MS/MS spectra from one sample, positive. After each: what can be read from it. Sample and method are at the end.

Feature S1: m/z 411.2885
95.085 158 C7H11+
107.085 215 C8H11+
119.086 181 C9H11+
133.101 157 C10H13+
143.086 151 C11H11+
145.101 214 C11H13+
147.117 203 C11H15+
157.101 192 C12H13+
159.117 235 C12H15+
171.117 169 C13H15+
187.148 175 C14H19+
197.132 159 C15H17+
199.148 162 C15H19+
211.148 158 C16H19+
251.179 237 C19H23+ (loss of C8H16O3)
285.185 268 C19H25O2+ (loss of C8H14O)
299.201 295 C20H27O2+ (loss of C7H12O)
393.278 999 C27H37O2+ (loss of H2O)
Identity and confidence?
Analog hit: trihydroxycholestanoic acid | CC(CCCC(C)C1CCC2C3C(O)CC4CC(O)CCC4(C)C3CC(O)C12C)C(=O)O | [M+H-2H2O]+ | delta -4.0313 | -H4. That gives C27H39O3+. The formula is firmer than the structure. Retention 4.5 min.

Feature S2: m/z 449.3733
58.066 37 C3H8N+
75.092 37 C3H11N2+
95.086 49 C7H11+
107.085 37 C8H11+
112.076 100 C6H10NO+
116.935 30
145.101 69 C11H13+
231.183 29
262.181 42 C16H24NO2+ (loss of C11H25NO)
370.727 35
396.326 634 C27H42NO+ (loss of 2 H2O + NH3)
411.243 31
413.305 46
413.353 202 C27H45N2O+ (loss of 2 H2O)
414.338 609 C27H44NO2+ (loss of H2O + NH3)
431.364 449 C27H47N2O2+ (loss of H2O)
432.348 113 C27H46NO3+ (loss of NH3)
449.374 999 C27H49N2O3+ precursor
Best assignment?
Ion C27H49N2O3+, likely [M+H]+ of C27H48N2O3; structure open. Likely class: Steroids and steroid derivatives. Estimated probability 0.89. Retention 4.6 min.
Structure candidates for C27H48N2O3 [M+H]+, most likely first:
- CC(CCC(=O)NCCCN)C1CCC2C3CCC4CC(O)CCC4(C)C3CC(O)C12C (in silico) 0.10
- CC(CCC(=O)NCCCN)C1CCC2C3C(O)CC4CCCCC4(C)C3CC(O)C12C (in silico) 0.09
- not listed 0.81

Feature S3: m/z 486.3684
95.060 301 C5H7N2+
112.087 489 C5H10N3+
135.134 25
280.121 25
432.335 32
450.349 256 C29H44N3O+ (loss of 2 H2O)
468.359 367 C29H46N3O2+ (loss of H2O)
486.369 999 C29H48N3O3+ precursor
What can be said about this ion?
Ion C29H48N3O3+, likely [M+H]+ of C29H47N3O3; structure open. Likely class: Steroids and steroid derivatives. Estimated probability 0.97. Retention 4.6 min.
Structure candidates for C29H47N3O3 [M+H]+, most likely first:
- CC(CCC(=O)NCCc1cnc[nH]1)C1CCC2C3CC(O)C4CC(O)CCC4(C)C3CCC12C (in silico) 0.10
- not listed 0.90

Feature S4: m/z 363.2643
84.081 999 C5H10N+
234.185 170 C15H24NO+ (loss of C6H11NO2)
317.259 216 C20H33N2O+ (loss of CH2O2)
363.264 484 C21H35N2O3+ precursor
What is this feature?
Composition C21H35N2O3+; not identified further. Estimated probability 1.00. Retention 4.7 min.

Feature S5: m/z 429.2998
81.070 138 C6H9+
93.070 151 C7H9+
95.086 136 C7H11+
107.085 209 C8H11+
119.086 156 C9H11+
121.101 120 C9H13+
135.117 121 C10H15+
145.101 148 C11H13+
159.117 169 C12H15+
185.132 130 C14H17+
199.148 104 C15H19+
237.164 103 C18H21+ (loss of C9H20O4)
257.154 138 C17H21O2+ (loss of C10H20O2)
285.184 128 C19H25O2+ (loss of C8H16O2)
299.201 152 C20H27O2+ (loss of C7H14O2)
393.279 439 C27H37O2+ (loss of 2 H2O)
411.290 999 C27H39O3+ (loss of H2O)
429.305 812
Which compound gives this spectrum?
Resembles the [M+H]+ spectrum of Digitoxigenin (CC12CCC(O)CC1CCC1C2CCC2(C)C(C3=CC(=O)OC3)CCC12O, m/z 375.2530); the precursor differs by +C4H6. So [M+H]+ of C27H40O4. The link is tentative. Retention 4.7 min.

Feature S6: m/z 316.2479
60.081 92 C3H10N+
81.070 65 C6H9+
85.028 999 C4H5O2+
95.085 52 C7H11+
155.143 51 C10H19O+ (loss of C7H15NO3)
224.201 132 C14H26NO+ (loss of C3H8O3)
238.216 55 C15H28NO+ (loss of C2H6O3)
242.212 43 C14H28NO2+ (loss of C3H6O2)
257.174 91 C14H25O4+ (loss of C3H9N)
270.243 93 C16H32NO2+ (loss of CH2O2)
280.263 84
298.273 138
316.247 367 C17H34NO4+ precursor
What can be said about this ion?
Fragments are those of a acylcarnitine. Mass fits CAR 10:0, C17H33NO4, as [M+H]+. Branching and the place of the chain on the backbone are not determined. Retention 4.7 min.

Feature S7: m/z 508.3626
72.081 498 C4H10N+
118.086 999 C5H12NO2+
355.264 106
428.315 54 C27H42NO3+ (loss of C2H8O3)
What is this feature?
Ion C29H50NO6+, likely [M+H]+ of C29H49NO6; structure open. Likely class: Steroids and steroid derivatives. Estimated probability 0.91. Retention 4.8 min.
Structure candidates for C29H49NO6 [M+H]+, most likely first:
- CC(C)C(NC1CCC2(C)C(C1)CC(O)C1C2CC(O)C2(C)C(C(C)CCC(=O)O)CCC12)C(=O)O (in silico) 0.14
- not listed 0.86

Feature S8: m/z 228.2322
55.055 72 C4H7+ (loss of C10H23NO)
57.070 25 C4H9+ (loss of C10H21NO)
60.045 279 C2H6NO+ (loss of C12H24)
67.055 108 C5H7+ (loss of C9H23NO)
69.070 130 C5H9+ (loss of C9H21NO)
70.065 27 C4H8N+ (loss of C10H22O)
71.050 16 C4H7O+ (loss of C10H23N)
81.070 128 C6H9+ (loss of C8H21NO)
83.086 93 C6H11+ (loss of C8H19NO)
95.086 199 C7H11+ (loss of C7H19NO)
97.101 60 C7H13+ (loss of C7H17NO)
109.101 112 C8H13+ (loss of C6H17NO)
123.117 15 C9H15+ (loss of C5H15NO)
175.149 31
184.206 115
198.222 235 C13H28N+ (loss of CH2O)
210.221 62 C14H28N+ (loss of H2O)
228.232 999 C14H30NO+ precursor
What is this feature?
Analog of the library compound (CCCCCCCCCCCCCC(=O)CN); mass difference -14.0157, -CH2. Likely C14H29NO, observed as [M+H]+. Probably one CH2 fewer (demethylated form or lower homolog); the site is not known. The formula is firmer than the structure. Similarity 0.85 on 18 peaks. Retention 4.8 min.

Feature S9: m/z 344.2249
60.045 56 C2H6NO+
67.055 35
77.006 999 C2H5OS+
81.070 50 C6H9+
94.032 923 C2H8NOS+
95.086 39
98.060 37
116.070 86 C5H10NO2+
132.011 77 C4H6NO2S+
259.189 63
284.169 74
298.185 102
What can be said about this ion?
Composition C18H34NO3S+; not identified further. Estimated probability 0.93. Retention 4.9 min.

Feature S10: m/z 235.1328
79.054 201 C6H7+ (loss of C8H12O3)
91.054 207 C7H7+ (loss of C7H12O3)
93.070 365 C7H9+ (loss of C7H10O3)
105.070 320 C8H9+ (loss of C6H10O3)
119.085 178 C9H11+ (loss of C5H8O3)
123.080 319 C8H11O+ (loss of C6H8O2)
129.070 208 C10H9+ (loss of C4H10O3)
137.060 226 C8H9O2+ (loss of C6H10O)
147.080 208 C10H11O+ (loss of C4H8O2)
147.117 593 C11H15+ (loss of C3H4O3)
151.076 186 C9H11O2+ (loss of C5H8O)
161.132 255 C12H17+ (loss of C2H2O3)
171.117 580 C13H15+ (loss of CH2O2 + H2O)
175.112 172 C12H15O+ (loss of C2H4O2)
189.127 596 C13H17O+ (loss of CH2O2)
199.111 223 C14H15O+ (loss of 2 H2O)
217.122 597 C14H17O2+ (loss of H2O)
235.133 999 C14H19O3+ precursor
Which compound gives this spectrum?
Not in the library, but it fragments like Terrecyclic Acid (C=C1C(=O)CC2C3CCC(C(=O)O)C12CC3(C)C) offset by -14.0157 = -CH2. Formula C14H18O3, [M+H]+. Probably one CH2 fewer (demethylated form or lower homolog); the site is not known. The formula is firmer than the structure. Retention 5.0 min.

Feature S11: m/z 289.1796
69.070 229 C5H9+
93.070 248 C7H9+ (loss of C11H16O3)
95.086 312 C7H11+ (loss of C11H14O3)
105.070 283 C8H9+ (loss of C10H16O3)
107.085 215 C8H11+ (loss of C10H14O3)
109.101 256 C8H13+ (loss of C10H12O3)
119.085 237 C9H11+ (loss of C9H14O3)
129.070 208 C10H9+ (loss of C8H16O3)
131.085 422 C10H11+ (loss of C8H14O3)
145.101 378 C11H13+ (loss of C7H12O3)
155.085 224 C12H11+ (loss of C6H14O3)
159.117 273 C12H15+ (loss of C6H10O3)
169.101 294 C13H13+ (loss of C5H12O3)
185.132 322 C14H17+ (loss of C4H8O3)
187.148 999 C14H19+ (loss of C4H6O3)
211.148 235 C16H19+ (loss of C2H6O3)
271.169 245
289.180 832 C18H25O3+ precursor
Annotation?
Level 3: related to the [M+H-2H2O]+ ion of cholic acid, CC(CCC(=O)O)C1CCC2C3C(O)CC4CC(O)CCC4(C)C3CC(O)C12C, with -C6H12 (-84.0939 Da). That gives C18H25O3+. The link is tentative. Retention 5.0 min.

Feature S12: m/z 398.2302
57.070 76 C4H9+
62.061 177 C2H8NO+
71.086 55 C5H11+
81.070 85 C6H9+
82.999 31
83.086 61 C6H11+
85.029 70 C4H5O2+
85.101 57 C6H13+
93.070 38
95.085 85 C7H11+
95.856 31
109.101 97 C8H13+
119.085 34
146.104 38
155.010 55 C3H8O5P+
183.174 48 C12H23O+
257.211 999 C15H29O3+ (loss of C2H8NO4P)
What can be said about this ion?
[M+H]+ of LPE 12:0, C17H36NO7P (rule-based lipid annotation). Branching and the place of the chain on the backbone are not determined. Retention 5.0 min.

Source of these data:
Source given for the study: environmental samples
Instrument: Q Exactive
Study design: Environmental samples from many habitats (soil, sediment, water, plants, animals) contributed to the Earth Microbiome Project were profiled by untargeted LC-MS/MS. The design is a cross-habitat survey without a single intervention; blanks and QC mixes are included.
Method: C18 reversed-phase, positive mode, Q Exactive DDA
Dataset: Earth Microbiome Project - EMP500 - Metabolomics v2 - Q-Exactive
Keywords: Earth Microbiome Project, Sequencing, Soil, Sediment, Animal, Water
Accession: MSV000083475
